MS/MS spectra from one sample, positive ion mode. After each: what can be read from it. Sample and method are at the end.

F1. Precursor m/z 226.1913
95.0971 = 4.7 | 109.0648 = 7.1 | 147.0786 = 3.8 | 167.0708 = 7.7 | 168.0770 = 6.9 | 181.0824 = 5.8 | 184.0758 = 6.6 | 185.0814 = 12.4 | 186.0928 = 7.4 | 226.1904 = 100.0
Unassigned. It comes off at 2.8 min.

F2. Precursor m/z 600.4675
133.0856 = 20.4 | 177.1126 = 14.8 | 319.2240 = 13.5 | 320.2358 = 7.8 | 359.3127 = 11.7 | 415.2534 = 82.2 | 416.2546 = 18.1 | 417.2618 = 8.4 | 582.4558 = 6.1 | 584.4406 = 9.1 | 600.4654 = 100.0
Polidocanol, CCCCCCCCCCCCOCCOCCOCCOCCOCCOCCOCCOCCOCCO or a close isomer (C30H62O10, [M+NH4]+). Likely class: Organooxygen compounds. It comes off at 6.3 min.
Candidates for C30H62O10 [M+NH4]+, with the chance of each: Polidocanol, CCCCCCCCCCCCOCCOCCOCCOCCOCCOCCOCCOCCOCCO (97%) | none of these (3%)
Peak assignments: 133.0856 C6H13O3+ | 177.1126 C8H17O4+ | 320.2358 C23H30N+ | 415.2534 C18H39O10+ | 582.4558 C30H64NO9+ loss of H2O | 584.4406 C29H62NO10+ loss of CH4 | 600.4654 C30H66NO10+ precursor

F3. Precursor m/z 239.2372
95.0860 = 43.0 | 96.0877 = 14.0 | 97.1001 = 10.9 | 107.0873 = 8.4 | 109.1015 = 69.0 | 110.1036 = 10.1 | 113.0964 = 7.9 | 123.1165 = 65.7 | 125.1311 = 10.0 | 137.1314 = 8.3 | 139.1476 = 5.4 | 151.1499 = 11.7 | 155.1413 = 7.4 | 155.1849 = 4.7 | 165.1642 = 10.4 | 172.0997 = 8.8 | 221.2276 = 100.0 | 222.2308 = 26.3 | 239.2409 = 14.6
Composition C16H31O+; not identified further. It comes off at 8.4 min.
Peak assignments: 95.0860 C7H11+ | 97.1001 C7H13+ | 109.1015 C8H13+ | 113.0964 C7H13O+ | 123.1165 C9H15+ | 137.1314 C10H17+ | 139.1476 C10H19+ | 165.1642 C12H21+ loss of C4H10O | 221.2276 C16H29+ loss of H2O

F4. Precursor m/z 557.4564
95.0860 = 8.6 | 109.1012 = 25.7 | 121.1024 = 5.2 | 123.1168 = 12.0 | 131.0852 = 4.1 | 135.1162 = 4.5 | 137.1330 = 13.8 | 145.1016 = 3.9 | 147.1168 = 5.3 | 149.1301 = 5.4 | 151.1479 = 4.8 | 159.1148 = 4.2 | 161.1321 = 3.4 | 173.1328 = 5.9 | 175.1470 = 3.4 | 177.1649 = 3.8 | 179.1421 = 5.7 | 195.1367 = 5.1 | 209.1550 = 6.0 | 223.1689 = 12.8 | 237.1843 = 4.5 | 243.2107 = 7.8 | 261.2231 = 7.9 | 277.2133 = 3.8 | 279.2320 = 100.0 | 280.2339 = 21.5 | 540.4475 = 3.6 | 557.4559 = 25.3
Composition C36H61O4+; not identified further. Likely class: Fatty Acyls. It comes off at 7.5 min.
Peak assignments: 95.0860 C7H11+ | 109.1012 C8H13+ | 123.1168 C9H15+ | 131.0852 C10H11+ | 135.1162 C10H15+ | 137.1330 C10H17+ | 147.1168 C11H15+ | 151.1479 C11H19+ | 173.1328 C13H17+ | 179.1421 C12H19O+ | 195.1367 C12H19O2+ | 223.1689 C14H23O2+ | 237.1843 C15H25O2+ | 243.2107 C18H27+ | 279.2320 C18H31O2+ | 557.4559 C36H61O4+ precursor

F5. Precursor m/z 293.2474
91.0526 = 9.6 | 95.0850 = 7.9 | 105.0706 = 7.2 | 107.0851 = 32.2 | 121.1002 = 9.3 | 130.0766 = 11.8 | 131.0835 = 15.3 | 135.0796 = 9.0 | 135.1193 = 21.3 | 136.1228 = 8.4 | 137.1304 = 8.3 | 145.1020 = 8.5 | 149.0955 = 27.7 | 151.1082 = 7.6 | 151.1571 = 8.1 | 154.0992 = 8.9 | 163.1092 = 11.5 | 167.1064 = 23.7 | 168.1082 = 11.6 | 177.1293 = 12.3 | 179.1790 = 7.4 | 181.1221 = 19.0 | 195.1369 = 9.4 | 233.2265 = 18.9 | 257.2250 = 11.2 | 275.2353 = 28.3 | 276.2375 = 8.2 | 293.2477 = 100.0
Composition C19H33O2+; not identified further. It comes off at 7.9 min.
Peak assignments: 95.0850 C7H11+ | 105.0706 C8H9+ | 107.0851 C8H11+ | 121.1002 C9H13+ | 130.0766 C10H10+• | 135.0796 C9H11O+ | 145.1020 C11H13+ | 149.0955 C10H13O+ | 167.1064 C10H15O2+ | 179.1790 C13H23+ | 181.1221 C11H17O2+ | 195.1369 C12H19O2+ loss of C7H14 | 233.2265 C17H29+ loss of C2H4O2 | 257.2250 C19H29+ loss of 2 H2O | 275.2353 C19H31O+ loss of H2O | 293.2477 C19H33O2+ precursor

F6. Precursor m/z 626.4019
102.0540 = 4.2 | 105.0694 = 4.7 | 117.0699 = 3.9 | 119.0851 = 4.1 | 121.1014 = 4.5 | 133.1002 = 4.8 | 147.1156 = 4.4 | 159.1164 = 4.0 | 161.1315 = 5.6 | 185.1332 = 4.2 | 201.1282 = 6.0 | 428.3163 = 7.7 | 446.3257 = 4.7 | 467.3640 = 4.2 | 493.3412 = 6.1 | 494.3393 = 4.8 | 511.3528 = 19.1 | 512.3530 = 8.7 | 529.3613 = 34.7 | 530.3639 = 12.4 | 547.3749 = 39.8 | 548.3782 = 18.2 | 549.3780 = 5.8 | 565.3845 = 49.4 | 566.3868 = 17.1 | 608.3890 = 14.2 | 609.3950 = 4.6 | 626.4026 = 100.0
Formula only (level 4): C30H60NO10P, [M+H]+. It comes off at 3.2 min.
Peak assignments: 102.0540 C4H8NO2+ | 105.0694 C8H9+ | 117.0699 C9H9+ | 119.0851 C9H11+ | 121.1014 C9H13+ | 133.1002 C10H13+ | 159.1164 C12H15+ | 161.1315 C12H17+ | 185.1332 C14H17+ | 201.1282 C14H17O+ | 446.3257 C27H44NO4+ | 467.3640 C28H52O3P+ | 493.3412 C29H50O4P+ | 494.3393 C28H49NO4P+ | 511.3528 C29H52O5P+ | 512.3530 C28H51NO5P+ | 547.3749 C29H56O7P+ loss of CH5NO3 | 565.3845 C29H58O8P+ loss of CH3NO2 | 608.3890 C30H59NO9P+ loss of H2O | 626.4026 C30H61NO10P+ precursor

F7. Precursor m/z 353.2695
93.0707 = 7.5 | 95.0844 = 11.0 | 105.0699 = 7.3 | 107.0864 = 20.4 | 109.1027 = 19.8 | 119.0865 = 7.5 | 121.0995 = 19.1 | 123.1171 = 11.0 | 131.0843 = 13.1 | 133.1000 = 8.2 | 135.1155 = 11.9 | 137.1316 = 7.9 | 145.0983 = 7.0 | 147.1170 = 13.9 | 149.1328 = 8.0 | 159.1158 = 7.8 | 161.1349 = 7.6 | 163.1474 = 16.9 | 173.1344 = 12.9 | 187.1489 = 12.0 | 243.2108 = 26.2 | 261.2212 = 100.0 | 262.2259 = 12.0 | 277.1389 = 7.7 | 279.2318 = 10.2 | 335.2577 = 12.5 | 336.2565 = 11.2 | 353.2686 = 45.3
Composition C21H37O4+; not identified further. Likely class: Fatty Acyls. It comes off at 4.7 min.
Peak assignments: 93.0707 C7H9+ | 95.0844 C7H11+ | 105.0699 C8H9+ | 107.0864 C8H11+ | 119.0865 C9H11+ | 123.1171 C9H15+ | 133.1000 C10H13+ | 137.1316 C10H17+ | 147.1170 C11H15+ | 149.1328 C11H17+ | 159.1158 C12H15+ | 163.1474 C12H19+ | 187.1489 C14H19+ | 243.2108 C18H27+ | 261.2212 C18H29O+ loss of C3H8O3 | 279.2318 C18H31O2+ loss of C3H6O2 | 335.2577 C21H35O3+ loss of H2O | 353.2686 C21H37O4+ precursor

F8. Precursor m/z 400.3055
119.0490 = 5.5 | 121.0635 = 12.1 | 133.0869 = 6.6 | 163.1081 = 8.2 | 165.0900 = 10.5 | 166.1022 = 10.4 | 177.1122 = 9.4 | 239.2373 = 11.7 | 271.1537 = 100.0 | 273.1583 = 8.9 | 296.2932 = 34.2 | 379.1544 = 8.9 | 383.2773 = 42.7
Composition C22H42NO5+; not identified further. It comes off at 5.6 min.
Peak assignments: 119.0490 C8H7O+ | 165.0900 C10H13O2+ | 239.2373 C16H31O+ | 271.1537 C14H23O5+ | 296.2932 C19H38NO+ | 383.2773 C22H39O5+ loss of NH3

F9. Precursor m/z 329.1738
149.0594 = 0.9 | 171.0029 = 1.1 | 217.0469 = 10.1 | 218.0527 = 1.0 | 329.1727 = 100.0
Likely formula C18H26O4 ([M+Na]+, ion C18H26NaO4+). Likely class: Benzene and substituted derivatives. It comes off at 7.3 min.
Candidates for C18H26O4 [M+Na]+, with the chance of each: 1-O-ethyl 2-O-(2-ethylhexyl) benzene-1,2-dicarboxylate, CCCCC(CC)COC(=O)c1ccccc1C(=O)OCC (18%) | 1-O-ethyl 2-O-octan-2-yl benzene-1,2-dicarboxylate, CCCCCCC(C)OC(=O)c1ccccc1C(=O)OCC (9%) | none of these (73%)
Peak assignments: 149.0594 C9H9O2+ | 217.0469 C10H10NaO4+ | 329.1727 C18H26NaO4+ precursor

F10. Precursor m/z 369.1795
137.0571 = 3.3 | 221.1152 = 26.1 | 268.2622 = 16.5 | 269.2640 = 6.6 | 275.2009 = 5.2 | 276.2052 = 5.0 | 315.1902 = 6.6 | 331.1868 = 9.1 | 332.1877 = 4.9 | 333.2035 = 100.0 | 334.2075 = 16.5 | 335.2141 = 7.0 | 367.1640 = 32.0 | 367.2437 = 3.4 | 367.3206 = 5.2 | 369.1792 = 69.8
Likely formula C18H31ClO4 ([M+Na]+, ion C18H31ClNaO4+). It comes off at 3.8 min.
Peak assignments: 221.1152 C11H18NaO3+ | 275.2009 C18H27O2+ loss of H4ClNaO2 | 333.2035 C18H30NaO4+ loss of HCl | 369.1792 C18H31ClNaO4+ precursor

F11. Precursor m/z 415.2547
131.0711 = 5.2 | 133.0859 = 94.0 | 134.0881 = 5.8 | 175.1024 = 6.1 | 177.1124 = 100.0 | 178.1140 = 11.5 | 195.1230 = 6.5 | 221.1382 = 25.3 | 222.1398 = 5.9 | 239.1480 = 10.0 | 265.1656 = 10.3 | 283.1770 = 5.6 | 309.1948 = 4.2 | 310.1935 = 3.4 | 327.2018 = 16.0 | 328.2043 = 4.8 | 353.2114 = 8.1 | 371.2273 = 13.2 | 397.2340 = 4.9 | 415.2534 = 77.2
Level 3: C18H38O10 | [M+H]+ | Nonaethylene glycol or isomer | OCCOCCOCCOCCOCCOCCOCCOCCOCCO. It comes off at 2.7 min.
Peak assignments: 131.0711 C6H11O3+ | 133.0859 C6H13O3+ | 177.1124 C8H17O4+ | 195.1230 C8H19O5+ | 221.1382 C10H21O5+ | 239.1480 C10H23O6+ | 265.1656 C12H25O6+ | 327.2018 C14H31O8+ loss of C4H8O2 | 371.2273 C16H35O9+ loss of C2H4O | 415.2534 C18H39O10+ precursor

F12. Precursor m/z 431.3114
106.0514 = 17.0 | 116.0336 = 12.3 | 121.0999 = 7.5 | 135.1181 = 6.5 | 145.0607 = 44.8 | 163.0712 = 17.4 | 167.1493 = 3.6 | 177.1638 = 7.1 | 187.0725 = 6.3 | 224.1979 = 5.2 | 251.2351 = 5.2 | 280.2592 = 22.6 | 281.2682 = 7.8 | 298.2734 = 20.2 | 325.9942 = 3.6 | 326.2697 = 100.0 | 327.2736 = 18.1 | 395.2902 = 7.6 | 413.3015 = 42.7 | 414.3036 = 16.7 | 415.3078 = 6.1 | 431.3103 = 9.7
Likely formula C22H42N2O6 ([M+H]+, ion C22H43N2O6+). It comes off at 5.3 min.
Candidates for C22H42N2O6 [M+H]+, with the chance of each: N-3-hydroxy-13-methyl-hexadecanoyl glycyl-serine, CC(C)CCCCCCCCCCCC(O)CC(=O)NCC(=O)NC(CO)C(=O)O (46%) | CCCCCCCCCCCCCCC(O)CC(=O)NCC(=O)NC(CO)C(=O)O (in silico) (4%) | none of these (50%)
Peak assignments: 106.0514 C6H6N2+• | 116.0336 C4H6NO3+ | 145.0607 C5H9N2O3+ | 163.0712 C5H11N2O4+ | 177.1638 C13H21+ | 187.0725 C7H11N2O4+ | 251.2351 C17H31O+ | 298.2734 C18H36NO2+ | 326.2697 C19H36NO3+ | 395.2902 C22H39N2O4+ loss of 2 H2O | 413.3015 C22H41N2O5+ loss of H2O | 431.3103 C22H43N2O6+ precursor

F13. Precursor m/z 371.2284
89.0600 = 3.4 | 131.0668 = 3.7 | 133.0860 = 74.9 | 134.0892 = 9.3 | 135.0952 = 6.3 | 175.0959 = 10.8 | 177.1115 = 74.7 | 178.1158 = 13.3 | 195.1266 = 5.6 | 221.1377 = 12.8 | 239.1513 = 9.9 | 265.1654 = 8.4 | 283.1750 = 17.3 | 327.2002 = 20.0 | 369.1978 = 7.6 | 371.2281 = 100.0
Composition C16H35O9+; not identified further. Likely class: Organooxygen compounds. It comes off at 2.6 min.
Peak assignments: 89.0600 C4H9O2+ | 133.0860 C6H13O3+ | 175.0959 C8H15O4+ | 177.1115 C8H17O4+ | 221.1377 C10H21O5+ | 265.1654 C12H25O6+ | 283.1750 C12H27O7+ loss of C4H8O2 | 327.2002 C14H31O8+ loss of C2H4O | 371.2281 C16H35O9+ precursor

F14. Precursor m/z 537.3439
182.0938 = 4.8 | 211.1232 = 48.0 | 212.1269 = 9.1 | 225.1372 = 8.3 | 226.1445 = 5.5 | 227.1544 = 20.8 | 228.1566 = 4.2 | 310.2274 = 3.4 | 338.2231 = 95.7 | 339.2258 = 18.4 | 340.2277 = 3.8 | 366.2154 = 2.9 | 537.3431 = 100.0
Composition C31H45N4O4+; not identified further. It comes off at 3.0 min.
Peak assignments: 211.1232 C14H15N2+ | 225.1372 C15H17N2+ | 226.1445 C12H20NO3+ | 227.1544 C15H19N2+ | 338.2231 C21H28N3O+ | 537.3431 C31H45N4O4+ precursor

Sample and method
Source: Cyanobacteria
MS platform: maXis
Study: Cyanobacteria Plate 32 33 34
Accession: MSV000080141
